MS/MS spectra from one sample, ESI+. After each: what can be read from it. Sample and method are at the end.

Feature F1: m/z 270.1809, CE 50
84.0808 <100> "C5H10N+";
86.0963 <76> "C5H12N+";
98.0602 <31> "C5H8NO+";
112.0756 <65> "C6H10NO+";
120.9675 <31>;
183.1268 <29>;
197.1651 <38> "C11H21N2O+ loss of C2H3NO2";
211.1436 <39> "C11H19N2O2+ loss of C2H5NO";
225.1592 <77> "C12H21N2O2+ loss of CH3NO"
-> Ion formula probably C13H24N3O3+. It comes off at 17.3 min.

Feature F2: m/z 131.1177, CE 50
46.0288 <27> "CH4NO+ loss of C5H11N";
51.9363 <8>;
58.0287 <27> "C2H4NO+ loss of C4H11N";
69.0698 <51> "C5H9+ loss of CH6N2O";
72.0808 <23> "C4H10N+ loss of C2H5NO";
85.0837 <43>;
86.0964 <100> "C5H12N+ loss of CH3NO";
103.0543 <24>;
114.0910 <35> "C6H12NO+ loss of NH3";
131.1176 <34> "C6H15N2O+ precursor"
-> Likely formula C6H14N2O ([M+H]+, ion C6H15N2O+). It comes off at 17.3 min.
Possible structures for C6H14N2O [M+H]+ (probability): N-(5-aminopentyl)formamide, NCCCCCNC=O 0.45 | none of these 0.55

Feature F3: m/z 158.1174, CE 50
41.9756 <5>;
56.0496 <8> "C3H6N+";
70.0652 <8> "C4H8N+ loss of C4H8O2";
84.0805 <6> "C5H10N+ loss of C3H6O2";
112.1120 <100> "C7H14N+ loss of CH2O2";
153.0098 <5>;
158.1174 <40> "C8H16NO2+ precursor"
-> Likely formula C8H15NO2 ([M+H]+, ion C8H16NO2+). It comes off at 17.3 min.
Possible structures for C8H15NO2 [M+H]+ (probability): 2-(ethenylamino)-4-methylpentanoic acid, C=CNC(CC(C)C)C(=O)O 0.18 | 2-methyl-4-(2-methylpropyl)-1,3-oxazolidin-5-one, CC(C)CC1NC(C)OC1=O 0.09 | 2-(pentylideneamino)propanoic acid, CCCCC=NC(C)C(=O)O 0.06 | C=CNC(C(=O)O)C(C)CC (in silico) 0.05 | none of these 0.62

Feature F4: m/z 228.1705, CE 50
52.0676 <20>;
70.0652 <35> "C4H8N+";
72.0807 <44> "C4H10N+";
84.0808 <77> "C5H10N+";
85.0393 <19> "C3H5N2O+";
99.0554 <31> "C4H7N2O+";
99.0919 <32> "C5H11N2+";
112.0757 <25> "C6H10NO+";
127.0866 <53> "C6H11N2O+";
183.1492 <30> "C10H19N2O+ loss of CH3NO";
207.0655 <23>;
211.1441 <100> "C11H19N2O2+ loss of NH3";
228.1695 <23> "C11H22N3O2+ precursor"
-> The ion is C11H22N3O2+. It comes off at 17.3 min.

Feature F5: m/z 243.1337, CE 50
70.0652 <20> "C4H8N+";
84.0443 <10> "C4H6NO+";
84.0805 <39> "C5H10N+";
86.0966 <19> "C5H12N+";
98.0602 <27> "C5H8NO+";
98.0964 <100> "C6H12N+";
104.1238 <7>;
126.0552 <12> "C6H8NO2+";
153.8046 <6>;
197.1284 <8> "C10H17N2O2+ loss of CH2O2"
-> The ion is C11H19N2O4+. It comes off at 17.3 min.

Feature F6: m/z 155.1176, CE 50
63.9062 <22>;
70.0650 <24> "C4H8N+ loss of C4H7NO";
84.0809 <68> "C5H10N+ loss of C3H5NO";
86.0965 <100> "C5H12N+ loss of C3H3NO";
93.9076 <23>;
110.0715 <43>;
155.1175 <40> "C8H15N2O+ precursor"
-> The ion is C8H15N2O+. It comes off at 17.3 min.

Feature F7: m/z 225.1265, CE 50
58.0651 <100> "C3H8N+";
70.0653 <22> "C4H8N+";
84.0443 <89> "C4H6NO+";
86.0597 <21> "C4H8NO+";
86.0966 <57> "C5H12N+";
98.0601 <26> "C5H8NO+";
111.0549 <30> "C5H7N2O+";
168.0686 <64> "C5H14NO3S+ loss of C3H7N";
225.1250 <44> "C8H21N2O3S+ precursor"
-> The ion is C8H21N2O3S+. Class: Organic sulfonic acids and derivatives. It comes off at 17.3 min.
Possible structures for C8H21N2O3S [M]+ (probability): 3-aminopropyl-dimethyl-(3-sulfopropyl)azanium, C[N+](C)(CCCN)CCCS(=O)(=O)O 0.30 | none of these 0.70

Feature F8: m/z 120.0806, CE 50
42.0337 <2>;
56.0494 <28> "C3H6N+ loss of C5H4";
57.0334 <2>;
74.0599 <29>;
77.0385 <4> "C6H5+ loss of C2H5N";
84.0442 <1>;
91.0544 <6> "C7H7+ loss of CH3N";
93.0697 <10> "C7H9+ loss of HCN";
102.0548 <5>;
103.0541 <49> "C8H7+ loss of NH3";
105.0441 <2>;
120.0806 <100> "C8H10N+ precursor"
-> The ion is C8H10N+. Possibly formed in the source. It comes off at 17.3 min.

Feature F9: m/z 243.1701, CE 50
56.0496 <10> "C3H6N+";
69.0702 <7> "C5H9+";
70.0651 <29> "C4H8N+";
84.0442 <11> "C4H6NO+";
84.0808 <44> "C5H10N+";
86.0966 <20> "C5H12N+";
98.0601 <35> "C5H8NO+";
98.0963 <100> "C6H12N+"
-> The ion is C12H23N2O3+. It comes off at 17.3 min.

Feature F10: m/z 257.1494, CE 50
70.0651 <16> "C4H8N+";
84.0807 <10> "C5H10N+";
98.0599 <43> "C5H8NO+";
98.0963 <100> "C6H12N+";
112.1114 <5> "C7H14N+";
126.0545 <7> "C6H8NO2+";
222.8667 <4>;
223.1454 <5>
-> The ion is C12H21N2O4+. It comes off at 17.3 min.

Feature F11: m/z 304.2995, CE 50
58.0650 <31> "C3H8N+";
70.0652 <4>;
91.0541 <100> "C7H7+";
169.0887 <2>;
212.2371 <24> "C14H30N+ loss of C7H8";
272.3429 <2>;
304.2990 <35> "C21H38N+ precursor"
-> The ion is C21H38N+. It comes off at 17.3 min.

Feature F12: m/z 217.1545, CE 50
55.0543 <18> "C4H7+";
58.0651 <8> "C3H8N+";
70.0651 <30> "C4H8N+";
72.0807 <100> "C4H10N+";
84.0807 <19> "C5H10N+";
118.0062 <7>
-> Likely formula C10H20N2O3 ([M+H]+, ion C10H21N2O3+). It comes off at 17.3 min.
Possible structures for C10H20N2O3 [M+H]+ (probability): Valylvaline, CC(C)C(N)C(=O)NC(C(=O)O)C(C)C 0.13 | none of these 0.87

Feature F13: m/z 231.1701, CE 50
55.0542 <14> "C4H7+";
69.0697 <8>;
70.0650 <3> "C4H8N+";
72.0807 <100> "C4H10N+";
86.0963 <79> "C5H12N+"
-> [M+H]+, C11H22N2O3, CCC(C)C(NC(=O)C(N)C(C)C)C(=O)O, ValylIsoleucine [level 2] Stereochemistry is not determined. It comes off at 17.3 min.

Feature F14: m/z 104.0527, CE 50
45.0333 <4>;
50.0242 <3>;
56.0494 <100> "C3H6N+ loss of CH4S";
57.0334 <6>;
58.0649 <16> "C3H8N+ loss of CH2S";
61.0105 <50> "C2H5S+ loss of C2H5N";
69.0337 <5>;
74.0602 <3>;
86.0608 <4>;
87.0443 <7>
-> The ion is C4H10NS+. Possibly formed in the source. It comes off at 17.3 min.

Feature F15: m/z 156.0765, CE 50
58.0653 <3>;
60.0565 <3>;
68.0496 <4> "C4H6N+ loss of C2H4N2O2";
82.0524 <6>;
83.0604 <14> "C4H7N2+ (piece *Cc1cnc[nH]1)";
86.0964 <4>;
93.0447 <9> "C5H5N2+ loss of CH5NO2";
95.0601 <5> "C5H7N2+ loss of CH3NO2";
110.0712 <100> "C5H8N3+ histidine immonium";
156.0774 <6> "C6H10N3O2+ precursor"
-> [M+H]+, C6H9N3O2, NC(Cc1cnc[nH]1)C(=O)O, histidine [level 2]. It comes off at 17.3 min.

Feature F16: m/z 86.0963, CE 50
41.0385 <11> "C3H5+ loss of C2H7N";
42.0337 <2> "C2H4N+ loss of C3H8";
43.0542 <9> "C3H7+ loss of C2H5N";
44.0494 <32> "C2H6N+ loss of C3H6";
57.0572 <3>;
58.0652 <1>;
69.0335 <1>;
69.0698 <13> "C5H9+ loss of NH3";
86.0963 <100> "C5H12N+ precursor"
-> The ion is C5H12N+. Possibly formed in the source. It comes off at 17.3 min.

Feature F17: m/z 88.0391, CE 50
42.0338 <100> "C2H4N+ loss of CH2O2";
43.0542 <47>;
88.0390 <48> "C3H6NO2+ precursor"
-> Likely formula C3H5NO2 ([M+H]+, ion C3H6NO2+). It comes off at 17.3 min.
Possible structures for C3H5NO2 [M+H]+ (probability): Dehydroalanine, C=C(N)C(=O)O 0.12 | aziridine-2-carboxylic acid, O=C(O)C1CN1 0.12 | 2-Oxazolidinone, O=C1NCCO1 0.06 | none of these 0.70

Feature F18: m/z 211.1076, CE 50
70.0649 <99> "C4H8N+";
72.0809 <29> "C4H10N+";
84.0445 <19> "C4H6NO+";
84.0807 <18> "C5H10N+";
86.0963 <12> "C5H12N+";
92.8709 <9>;
98.0598 <100> "C5H8NO+";
101.9647 <9>;
111.0553 <20> "C5H7N2O+"
-> The ion is C10H15N2O3+. Class: Carboxylic acids and derivatives. It comes off at 17.3 min.

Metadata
Instrument: Thermo Orbitrap Exploris 240
Run type: pooled QC
Run details: material: Bacterial cells
Dataset: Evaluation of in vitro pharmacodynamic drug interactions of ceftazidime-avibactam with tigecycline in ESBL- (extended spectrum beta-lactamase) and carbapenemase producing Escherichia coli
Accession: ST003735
